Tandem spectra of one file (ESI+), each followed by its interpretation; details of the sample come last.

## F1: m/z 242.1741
86.097 ... 51 (C5H12N+); 108.080 ... 36 (C7H10N+); 110.096 ... 36 (C7H12N+)
132.066 ... 73 (C5H10NO3+); 134.096 ... 54; 136.112 ... 31
140.143 ... 54 (C9H18N+); 146.096 ... 45 (C10H12N+ (C3H12O3 lost)); 148.112 ... 50 (C10H14N+ (C3H10O3 lost))
166.086 ... 62; 176.143 ... 58 (C12H18N+ (CH6O3 lost)); 182.117 ... 159 (C10H16NO2+ (C3H8O lost))
186.112 ... 76 (C9H16NO3+ (C4H8 lost)); 194.117 ... 884 (C11H16NO2+ (C2H8O lost)); 195.122 ... 129
222.148 ... 153; 224.164 ... 166 (C13H22NO2+ (H2O lost)); 242.175 ... 999 (C13H24NO3+ (precursor))
ID: Ion formula probably C13H24NO3+. Eluted at 218 s.

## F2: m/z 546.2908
86.098 ... 53 (C5H12N+); 116.071 ... 255 (C5H10NO2+); 117.073 ... 37
133.086 ... 60; 136.076 ... 161 (C8H10NO+); 143.118 ... 141 (C7H15N2O+)
171.112 ... 100 (C8H15N2O2+); 229.156 ... 36; 233.128 ... 999 (C13H17N2O2+)
234.130 ... 203; 261.123 ... 889 (C14H17N2O3+); 262.126 ... 141
268.166 ... 140 (C13H22N3O3+); 279.133 ... 161 (C14H19N2O4+); 376.186 ... 665
377.189 ... 162; 379.149 ... 49 (C18H23N2O7+); 431.232 ... 53
ID: C27H40N5O7+; most likely C27H39N5O7 as [M+H]+. No structure assigned. Class: Polypeptides. Eluted at 311 s.
Chance of each structure for C27H39N5O7 [M+H]+: CC(N)C(=O)NC(C(=O)N1CCCC1C(=O)NC(Cc1ccc(O)cc1)C(=O)N1CCCC1C(=O)O)C(C)C: 9% | CCC(C)C(NC(=O)CN)C(=O)N1CCCC1C(=O)NC(Cc1ccc(O)cc1)C(=O)N1CCCC1C(=O)O (in silico): 3% | not listed: 88%

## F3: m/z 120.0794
77.039 ... 999 (C6H5+ (C2H5N lost)); 78.041 ... 34; 80.049 ... 74 (C5H6N+ (C3H4 lost))
91.054 ... 523 (C7H7+ (CH3N lost)); 103.054 ... 672 (C8H7+ (NH3 lost)); 105.071 ... 81
115.056 ... 95; 117.059 ... 104; 118.066 ... 41
ID: Ion formula C8H10N+; adduct and structure open. Eluted at 114 s.

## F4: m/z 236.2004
91.054 ... 14; 106.065 ... 27; 108.081 ... 15
110.096 ... 24; 120.081 ... 37; 121.088 ... 86
125.106 ... 22; 134.096 ... 67; 135.104 ... 52
136.112 ... 81 (C9H14N+); 148.112 ... 350 (C10H14N+ (C5H12O lost)); 149.119 ... 194
150.126 ... 36; 152.106 ... 23; 163.134 ... 15
178.159 ... 999 (C12H20N+ (C3H6O lost)); 179.162 ... 110; 236.201 ... 541 (C15H26NO+ (precursor))
ID: Ion formula C15H26NO+; adduct and structure open. Eluted at 352 s.

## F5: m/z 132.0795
77.040 ... 945 (C6H5+ (C3H5N lost)); 78.037 ... 65; 79.055 ... 137 (C6H7+ (C3H3N lost))
80.052 ... 117; 89.039 ... 241 (C7H5+ (C2H5N lost)); 90.046 ... 338
91.054 ... 138 (C7H7+ (C2H3N lost)); 93.057 ... 132; 95.049 ... 86
102.045 ... 117; 103.054 ... 331 (C8H7+ (CH3N lost)); 105.070 ... 241 (C8H9+ (HCN lost))
115.054 ... 566 (C9H7+ (NH3 lost)); 117.057 ... 999; 121.088 ... 99
128.049 ... 73; 130.065 ... 784; 132.080 ... 360 (C9H10N+ (precursor))
ID: Ion formula C9H10N+; adduct and structure open. Eluted at 110 s.

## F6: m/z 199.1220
77.039 ... 95 (C6H5+); 82.065 ... 261 (C5H8N+); 86.097 ... 74
94.064 ... 60 (C6H8N+); 103.054 ... 144 (C8H7+ (C5H8N2 lost)); 117.057 ... 115
119.035 ... 131; 130.065 ... 999 (C9H8N+ (C4H7N lost)); 136.062 ... 488
144.081 ... 297; 154.066 ... 141 (C11H8N+ (C2H7N lost)); 156.071 ... 70
160.074 ... 79; 170.097 ... 117 (C12H12N+ (CH3N lost)); 171.091 ... 213 (C11H11N2+ (C2H4 lost))
178.032 ... 84; 184.098 ... 77; 199.122 ... 520 (C13H15N2+ (precursor))
ID: Ion formula C13H15N2+; adduct and structure open. Eluted at 253 s.
Chance of each structure for C13H16N2O [M+H-H2O]+: 1H-indol-3-yl(pyrrolidin-2-yl)methanol, OC(c1c[nH]c2ccccc12)C1CCCN1: 9% | 3-(1H-indol-5-yl)piperidin-3-ol, OC1(c2ccc3[nH]ccc3c2)CCCNC1: 3% | not listed: 88%

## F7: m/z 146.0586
77.040 ... 44 (C6H5+ (C3H3NO lost)); 79.055 ... 11; 89.038 ... 100 (C7H5+ (C2H3NO lost))
90.046 ... 103; 91.054 ... 999 (C7H7+ (C2HNO lost)); 92.058 ... 65
103.054 ... 38; 105.070 ... 11; 116.050 ... 12
117.057 ... 392; 118.065 ... 490 (C8H8N+ (CO lost)); 119.068 ... 38
ID: Ion formula C9H8NO+; adduct and structure open. Eluted at 346 s.

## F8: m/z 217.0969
80.050 ... 47 (C5H6N+); 82.065 ... 102 (C5H8N+); 83.073 ... 92
93.033 ... 61 (C6H5O+); 115.054 ... 50 (C9H7+); 118.064 ... 53 (C8H8N+ (C4H5NO2 lost))
120.044 ... 435 (C7H6NO+ (C5H7NO lost)); 132.044 ... 51 (C8H6NO+ (C4H7NO lost)); 133.052 ... 103
143.073 ... 108; 144.081 ... 999; 145.083 ... 69
146.061 ... 119 (C9H8NO+ (C3H5NO lost)); 148.039 ... 181 (C8H6NO2+ (C4H7N lost)); 155.061 ... 50 (C10H7N2+ (C2H6O2 lost))
161.107 ... 118 (C10H13N2+ (C2O2 lost)); 189.066 ... 332 (C10H9N2O2+ (C2H4 lost)); 217.097 ... 633 (C12H13N2O2+ (precursor))
ID: Ion formula C12H13N2O2+; adduct and structure open. Eluted at 162 s.

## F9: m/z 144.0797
77.039 ... 321 (C6H5+ (C4H5N lost)); 89.038 ... 252 (C7H5+ (C3H5N lost)); 90.046 ... 166
91.054 ... 688 (C7H7+ (C3H3N lost)); 92.057 ... 53; 103.054 ... 173 (C8H7+ (C2H3N lost))
104.048 ... 33; 114.101 ... 26; 115.055 ... 684 (C9H7+ (CH3N lost))
116.059 ... 143; 117.068 ... 364; 118.066 ... 157 (C8H8N+ (C2H2 lost))
126.045 ... 26; 128.051 ... 113; 129.057 ... 33
133.089 ... 28; 142.066 ... 87; 144.080 ... 999
ID: Ion formula C10H10N+; adduct and structure open. Class: Indoles and derivatives. Eluted at 131 s.

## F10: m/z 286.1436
167.073 ... 26; 182.096 ... 60 (C13H12N+); 193.088 ... 65
194.095 ... 91 (C14H12N+ (C3H8O3 lost)); 195.103 ... 41 (C11H15O3+ (C6H5N lost)); 196.112 ... 129 (C14H14N+ (C3H6O3 lost))
197.118 ... 29; 206.096 ... 45 (C15H12N+ (C2H8O3 lost)); 207.104 ... 28
210.128 ... 36 (C15H16N+ (C2H4O3 lost)); 212.107 ... 199 (C14H14NO+ (C3H6O2 lost)); 213.110 ... 35
218.190 ... 48; 221.119 ... 27 (C13H17O3+ (C4H3N lost)); 222.127 ... 86 (C16H16N+ (CH2O2 + H2O lost))
240.137 ... 24 (C16H18NO+ (CH2O2 lost)); 250.122 ... 31 (C17H16NO+ (2 H2O lost)); 286.144 ... 999 (C17H20NO3+ (precursor))
ID: C17H20NO3+; most likely C17H19NO3 as [M+H]+. No structure assigned. Eluted at 303 s.

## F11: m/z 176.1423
77.040 ... 355 (C6H5+ (C6H13N lost)); 80.050 ... 80 (C5H6N+ (C7H12 lost)); 91.055 ... 139 (C7H7+ (C5H11N lost))
103.054 ... 682 (C8H7+ (C4H11N lost)); 105.043 ... 54; 120.081 ... 999 (C8H10N+ (C4H8 lost))
121.064 ... 60; 130.065 ... 712; 131.069 ... 95
133.088 ... 53; 134.096 ... 56; 146.096 ... 73 (C10H12N+ (C2H6 lost))
148.112 ... 158 (C10H14N+ (C2H4 lost)); 149.118 ... 57; 158.059 ... 126
160.112 ... 171 (C11H14N+ (CH4 lost)); 161.119 ... 254; 176.143 ... 325 (C12H18N+ (precursor))
ID: Ion formula C12H18N+; adduct and structure open. Eluted at 115 s.

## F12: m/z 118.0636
77.039 ... 369 (C6H5+ (C2H3N lost)); 78.039 ... 31; 80.931 ... 47
89.039 ... 145 (C7H5+ (CH3N lost)); 91.054 ... 999 (C7H7+ (HCN lost)); 95.050 ... 24
103.054 ... 96; 105.044 ... 43; 113.042 ... 41
118.065 ... 381 (C8H8N+ (precursor))
ID: Ion formula C8H8N+; adduct and structure open. Eluted at 326 s.

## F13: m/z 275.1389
82.065 ... 52 (C5H8N+); 84.044 ... 89 (C4H6NO+); 86.097 ... 213 (C5H12N+)
119.072 ... 71; 120.080 ... 118 (C8H10N+); 130.065 ... 222 (C9H8N+)
132.044 ... 72 (C8H6NO+); 146.059 ... 61 (C9H8NO+); 148.039 ... 120 (C8H6NO2+)
158.059 ... 200 (C10H8NO+); 160.076 ... 55 (C10H10NO+); 189.066 ... 526 (C10H9N2O2+ (C5H10O lost))
211.144 ... 51; 215.071 ... 74 (C13H11O3+ (C2H8N2 lost)); 217.097 ... 999 (C12H13N2O2+ (C3H6O lost))
218.102 ... 137; 229.133 ... 66 (C14H17N2O+ (CH2O2 lost)); 275.139 ... 96 (C15H19N2O3+ (precursor))
ID: Ion formula probably C15H19N2O3+. Eluted at 284 s.

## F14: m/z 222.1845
79.054 ... 44 (C6H7+); 91.054 ... 71 (C7H7+); 113.084 ... 39
120.080 ... 151 (C8H10N+); 121.089 ... 191; 122.061 ... 40 (C7H8NO+)
134.096 ... 251; 135.103 ... 97; 136.111 ... 50 (C9H14N+ (C5H10O lost))
148.112 ... 594 (C10H14N+ (C4H10O lost)); 149.119 ... 386; 150.124 ... 80
163.135 ... 56; 176.144 ... 57 (C12H18N+ (C2H6O lost)); 178.159 ... 999 (C12H20N+ (C2H4O lost))
179.162 ... 136; 196.112 ... 34; 222.185 ... 839 (C14H24NO+ (precursor))
ID: Ion formula C14H24NO+; adduct and structure open. Eluted at 301 s.

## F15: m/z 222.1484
77.040 ... 212 (C6H5+); 79.055 ... 111 (C6H7+); 84.081 ... 179 (C5H10N+)
91.054 ... 203 (C7H7+); 103.054 ... 969 (C8H7+); 105.070 ... 347 (C8H9+)
107.049 ... 127 (C7H7O+); 108.080 ... 179 (C7H10N+); 115.055 ... 116 (C9H7+)
120.081 ... 999 (C8H10N+); 121.029 ... 549 (C7H5O2+); 121.085 ... 162
131.048 ... 165; 134.096 ... 180; 144.043 ... 99
160.075 ... 247 (C10H10NO+ (C3H10O lost)); 176.143 ... 839 (C12H18N+ (CH2O2 lost)); 222.149 ... 112 (C13H20NO2+ (precursor))
ID: Ion formula C13H20NO2+; adduct and structure open. Eluted at 263 s.

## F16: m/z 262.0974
84.080 ... 21; 136.039 ... 34; 146.060 ... 16
150.054 ... 50; 164.070 ... 13; 190.065 ... 38 (C14H8N+ (C2H4N2O lost))
191.071 ... 16; 206.084 ... 10; 216.068 ... 45
217.076 ... 436 (C15H9N2+ (CH3NO lost)); 218.081 ... 143; 219.091 ... 190 (C15H11N2+ (HNCO lost))
220.094 ... 24; 235.087 ... 27 (C15H11N2O+ (HCN lost)); 244.087 ... 26 (C16H10N3+ (H2O lost))
245.072 ... 10; 249.090 ... 19; 262.097 ... 999 (C16H12N3O+ (precursor))
ID: C16H12N3O+; most likely C16H11N3O as [M+H]+. No structure assigned. Eluted at 291 s.
Chance of each structure for C16H11N3O [M+H]+: 10H-indolo[3,2-b]quinoline-11-carboxamide, NC(=O)c1c2ccccc2nc2c1[nH]c1ccccc12: 25% | not listed: 75%

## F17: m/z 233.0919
82.029 ... 69 (C4H4NO+); 90.034 ... 233 (C6H4N+); 91.018 ... 135
118.029 ... 130 (C7H4NO+); 133.053 ... 237; 143.072 ... 95
144.081 ... 308; 146.024 ... 999; 147.027 ... 104
162.127 ... 296; 164.034 ... 277 (C8H6NO3+ (C4H7N lost)); 172.076 ... 113 (C11H10NO+ (CH3NO2 lost))
200.059 ... 79; 206.117 ... 190; 207.126 ... 80
215.081 ... 846 (C12H11N2O2+ (H2O lost)); 216.084 ... 143; 233.092 ... 209 (C12H13N2O3+ (precursor))
ID: C12H13N2O3+; most likely C12H12N2O3 as [M+H]+. No structure assigned. Eluted at 301 s.

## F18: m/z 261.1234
77.039 ... 83 (C6H5+); 84.045 ... 56; 86.097 ... 67
91.054 ... 224 (C7H7+); 96.044 ... 45 (C5H6NO+); 98.060 ... 312 (C5H8NO+)
107.049 ... 999 (C7H7O+); 108.053 ... 63; 113.071 ... 127 (C5H9N2O+)
119.049 ... 122 (C8H7O+); 136.076 ... 777 (C8H10NO+); 137.078 ... 65
147.045 ... 50 (C9H7O2+); 154.074 ... 274; 155.081 ... 209 (C7H11N2O2+)
188.108 ... 55 (C12H14NO+ (C2H3NO2 lost)); 233.128 ... 47 (C13H17N2O2+ (CO lost)); 261.124 ... 122 (C14H17N2O3+ (precursor))
ID: Level 3: C14H16N2O3 | [M+H]+ | cyclo(tyrosyl-prolyl) or isomer | c1(O)ccc(CC2NC(=O)C3CCCN3C2=O)cc1. Compound class: Organic acids and derivatives > Carboxylic acids and derivatives. Eluted at 112 s.

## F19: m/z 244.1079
80.050 ... 582 (C5H6N+); 82.066 ... 275 (C5H8N+); 103.054 ... 168 (C8H7+)
108.044 ... 346 (C6H6NO+); 115.054 ... 153 (C9H7+); 120.044 ... 579 (C7H6NO+)
136.040 ... 258 (C7H6NO2+); 140.143 ... 205; 146.061 ... 275 (C9H8NO+ (C4H6N2O lost))
163.050 ... 999 (C8H7N2O2+ (C5H7N lost)); 168.081 ... 174 (C12H10N+ (CH4N2O2 lost)); 174.091 ... 189 (C11H12NO+ (C2H2N2O lost))
181.077 ... 229 (C12H9N2+ (CH5NO2 lost)); 195.091 ... 408; 200.106 ... 201
217.097 ... 937 (C12H13N2O2+ (HCN lost)); 223.088 ... 412; 244.106 ... 549 (C13H14N3O2+ (precursor))
ID: Level 4: C13H13N3O2 | [M+H]+. Eluted at 286 s.

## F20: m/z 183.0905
77.039 ... 35; 84.044 ... 18; 89.039 ... 17
103.054 ... 20; 115.054 ... 544 (C9H7+ (C3H4N2 lost)); 116.057 ... 70
120.081 ... 26; 130.065 ... 21; 135.092 ... 25
136.098 ... 26; 140.049 ... 69 (C10H6N+ (C2H5N lost)); 141.057 ... 35
142.065 ... 85 (C10H8N+ (C2H3N lost)); 154.064 ... 20 (C11H8N+ (CH3N lost)); 167.061 ... 59 (C11H7N2+ (CH4 lost))
168.068 ... 88; 181.076 ... 22; 183.092 ... 999 (C12H11N2+ (precursor))
ID: [M+H]+ of Harman (C12H10N2); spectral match. Cc1nccc2c1[nH]c1ccccc12 Stereochemistry is not determined. Belongs to Alkaloids and derivatives / Harmala alkaloids. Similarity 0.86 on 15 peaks. Eluted at 273 s.

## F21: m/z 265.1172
80.049 ... 161 (C5H6N+); 86.097 ... 85 (C5H12N+); 98.060 ... 92 (C5H8NO+)
108.045 ... 126 (C6H6NO+); 112.076 ... 118 (C6H10NO+); 120.081 ... 115 (C8H10N+)
132.080 ... 179 (C9H10N+); 136.039 ... 999 (C7H6NO2+); 137.042 ... 88
146.023 ... 318; 148.039 ... 72 (C8H6NO2+); 164.034 ... 310 (C8H6NO3+)
187.086 ... 88 (C11H11N2O+ (C2H6O3 lost)); 188.094 ... 135; 189.101 ... 69 (C11H13N2O+ (C2H4O3 lost))
215.080 ... 273 (C12H11N2O2+ (CH6O2 lost)); 233.092 ... 216 (C12H13N2O3+ (CH4O lost)); 265.118 ... 168 (C13H17N2O4+ (precursor))
ID: C13H17N2O4+; most likely C13H16N2O4 as [M+H]+. No structure assigned. Class: Benzodiazepines. Eluted at 198 s.

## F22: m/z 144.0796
77.040 ... 201 (C6H5+ (C4H5N lost)); 78.046 ... 31; 89.039 ... 292 (C7H5+ (C3H5N lost))
90.046 ... 233; 91.054 ... 717 (C7H7+ (C3H3N lost)); 92.058 ... 43
102.046 ... 41; 103.054 ... 61 (C8H7+ (C2H3N lost)); 115.054 ... 999 (C9H7+ (CH3N lost))
116.060 ... 156; 117.058 ... 647; 118.064 ... 56
126.046 ... 29; 127.054 ... 115 (C10H7+ (NH3 lost)); 128.050 ... 105 (C9H6N+ (CH4 lost))
129.056 ... 36; 142.065 ... 164; 144.080 ... 917
ID: Ion formula C10H10N+; adduct and structure open. Class: Indoles and derivatives. Possibly formed in the source. Eluted at 102 s.

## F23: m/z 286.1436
116.071 ... 54 (C5H10NO2+); 180.079 ... 37 (C13H10N+); 181.088 ... 38
182.096 ... 45 (C13H12N+); 193.088 ... 72; 194.096 ... 96 (C14H12N+ (C3H8O3 lost))
195.103 ... 47 (C11H15O3+ (C6H5N lost)); 196.112 ... 156 (C14H14N+ (C3H6O3 lost)); 206.096 ... 36 (C15H12N+ (C2H8O3 lost))
207.103 ... 49 (C12H15O3+ (C5H5N lost)); 210.127 ... 37 (C15H16N+ (C2H4O3 lost)); 212.107 ... 198 (C14H14NO+ (C3H6O2 lost))
213.111 ... 38; 214.130 ... 41; 218.191 ... 64
221.118 ... 40 (C13H17O3+ (C4H3N lost)); 222.128 ... 85 (C16H16N+ (CH2O2 + H2O lost)); 286.144 ... 999 (C17H20NO3+ (precursor))
ID: C17H20NO3+; most likely C17H19NO3 as [M+H]+. No structure assigned. Eluted at 283 s.

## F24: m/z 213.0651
80.049 ... 16; 86.097 ... 16; 113.041 ... 17
117.058 ... 15; 118.065 ... 15; 120.046 ... 23
140.049 ... 654 (C10H6N+ (C2H3NO2 lost)); 141.053 ... 69; 143.072 ... 16
144.080 ... 19; 166.053 ... 38; 167.060 ... 999 (C11H7N2+ (CH2O2 lost))
168.064 ... 120; 174.091 ... 25; 185.071 ... 610 (C11H9N2O+ (CO lost))
186.075 ... 73; 195.055 ... 46 (C12H7N2O+ (H2O lost)); 211.147 ... 20
ID: C12H9N2O2+; most likely C12H8N2O2 as [M+H]+. No structure assigned. Eluted at 199 s.
Chance of each structure for C12H8N2O2 [M+H]+: 9H-pyrido[3,4-b]indole-3-carboxylic acid, O=C(O)c1cc2c(cn1)[nH]c1ccccc12: 43% | 9H-Pyrido[3,4-b]indole-1-carboxylic acid, O=C(O)c1nccc2c1[nH]c1ccccc12: 5% | not listed: 52%

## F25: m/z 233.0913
80.050 ... 250 (C5H6N+); 81.033 ... 209 (C5H5O+); 84.081 ... 49
108.044 ... 302 (C6H6NO+); 114.055 ... 47 (C5H8NO2+); 120.044 ... 109 (C7H6NO+)
130.065 ... 39 (C9H8N+); 136.039 ... 506 (C7H6NO2+ (C5H7NO lost)); 137.042 ... 44
143.073 ... 104; 144.080 ... 182; 146.060 ... 37 (C9H8NO+ (C3H5NO2 lost))
152.107 ... 55; 158.097 ... 118 (C11H12N+ (CHNO3 lost)); 164.034 ... 141 (C8H6NO3+ (C4H7N lost))
168.080 ... 41; 217.097 ... 66; 233.092 ... 999 (C12H13N2O3+ (precursor))
ID: C12H13N2O3+; most likely C12H12N2O3 as [M+H]+. No structure assigned. Eluted at 232 s.
Chance of each structure for C12H12N2O3 [M+H]+: O=C1Nc2cc(O)ccc2C(=O)N2CCCC12: 10% | O=C1Nc2ccc(O)cc2C(=O)N2CCCC12 (in silico): 5% | not listed: 85%

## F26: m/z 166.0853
77.040 ... 510 (C6H5+ (C3H7NO2 lost)); 79.055 ... 131 (C6H7+ (C3H5NO2 lost)); 84.959 ... 52
91.054 ... 243 (C7H7+ (C2H5NO2 lost)); 93.069 ... 110 (C7H9+ (C2H3NO2 lost)); 95.049 ... 89
103.054 ... 999 (C8H7+ (CH5NO2 lost)); 104.058 ... 94; 105.045 ... 80
106.050 ... 41; 107.048 ... 75 (C7H7O+ (C2H5NO lost)); 116.058 ... 166
117.058 ... 67; 118.073 ... 94; 120.081 ... 817 (C8H10N+ (CH2O2 lost))
144.076 ... 86; 145.084 ... 341; 146.069 ... 62
ID: Tentative: Phenylalanine (C9H11NO2, [M+H]+), NC(Cc1ccccc1)C(=O)O, or a close isomer. Compound class: Carboxylic acids and derivatives. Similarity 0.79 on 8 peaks. Eluted at 118 s.

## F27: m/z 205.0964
91.054 ... 249 (C7H7+); 92.058 ... 66; 103.056 ... 46
115.054 ... 325 (C9H7+ (C2H6N2O2 lost)); 116.051 ... 56; 117.058 ... 226
118.065 ... 999 (C8H8N+ from *c1c[nH]c2ccccc12); 119.069 ... 100; 130.065 ... 209 (C9H8N+ indolylmethyl (quinolinium))
132.081 ... 182 (C9H10N+ from *Cc1c[nH]c2ccccc12); 142.065 ... 227 (C10H8N+ (CH5NO2 lost)); 143.072 ... 438
144.081 ... 309; 146.060 ... 927 (C9H8NO+ (C2H5NO lost)); 147.064 ... 102
159.092 ... 101 (C10H11N2+ tryptophan immonium); 170.059 ... 103 (C11H8NO+ (H2O + NH3 lost)); 188.071 ... 125 (C11H10NO2+ (NH3 lost))
ID: [M+H]+, C11H12N2O2, NC(Cc1c[nH]c2ccccc12)C(=O)O, Tryptophan [level 2]. Class: Indoles and derivatives. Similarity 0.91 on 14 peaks. Eluted at 98 s.

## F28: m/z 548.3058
116.070 ... 211 (C5H10NO2+); 136.076 ... 271 (C8H10NO+); 143.117 ... 116 (C7H15N2O+)
183.149 ... 355 (C10H19N2O+); 189.122 ... 75 (C8H17N2O3+); 211.144 ... 258 (C11H19N2O2+)
212.146 ... 47; 233.128 ... 541 (C13H17N2O2+); 234.131 ... 78
235.144 ... 143 (C13H19N2O2+); 261.123 ... 508 (C14H17N2O3+); 262.125 ... 73
263.139 ... 62 (C14H19N2O3+); 279.133 ... 120 (C14H19N2O4+); 286.176 ... 999 (C13H24N3O4+)
287.178 ... 131; 376.186 ... 329 (C19H26N3O5+); 377.189 ... 95
ID: C27H42N5O7+; most likely C27H41N5O7 as [M+H]+. No structure assigned. Class: Polypeptides. Eluted at 329 s.
Chance of each structure for C27H41N5O7 [M+H]+: CC(C)CC(NC(=O)C1CCCN1C(=O)C(Cc1ccc(O)cc1)NC(=O)C(N)C(C)C)C(=O)NCC(=O)O (in silico): 7% | CC(C)CC(NC(=O)C1CCCN1C(=O)C(NC(=O)C(N)Cc1ccc(O)cc1)C(C)C)C(=O)NCC(=O)O (in silico): 3% | not listed: 90%

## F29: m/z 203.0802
80.050 ... 34 (C5H6N+); 90.034 ... 21 (C6H4N+); 106.029 ... 29 (C6H4NO+ (C5H7NO lost))
107.036 ... 9; 108.044 ... 25 (C6H6NO+ (C5H5NO lost)); 118.029 ... 124 (C7H4NO+ (C4H7NO lost))
130.065 ... 24 (C9H8N+ (C2H3NO2 lost)); 132.045 ... 46 (C8H6NO+ (C3H5NO lost)); 136.040 ... 27 (C7H6NO2+ (C4H5N lost))
147.091 ... 9 (C9H11N2+ (C2O2 lost)); 158.061 ... 14 (C10H8NO+ (CH3NO lost)); 160.076 ... 67 (C10H10NO+ (HNCO lost))
162.054 ... 10 (C9H8NO2+ (C2H3N lost)); 175.051 ... 13 (C9H7N2O2+ (C2H4 lost)); 185.071 ... 23 (C11H9N2O+ (H2O lost))
186.055 ... 13 (C11H8NO2+ (NH3 lost)); 201.067 ... 13; 203.081 ... 999 (C11H11N2O2+ (precursor))
ID: C11H11N2O2+; most likely C11H10N2O2 as [M+H]+. No structure assigned. Class: Diazanaphthalenes. Eluted at 203 s.
Chance of each structure for C11H10N2O2 [M+H]+: O=c1c2cccc(O)c2nc2n1CCC2: 33% | 2-cyclopropyl-6-hydroxy-3H-quinazolin-4-one, O=c1[nH]c(C2CC2)nc2ccc(O)cc12: 3% | not listed: 64%

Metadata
Sample origin: Xenorhabdus eapokensis
Instrument: impact
Extract: n-butanol extract of XAD-16 resin
Method: UPLC-ESI-qTOF Impact II, positive mode
Material: bacterial culture extract
Project: Xenorhabdus eapokensis
Keywords: Xenorhabdus, extract screen
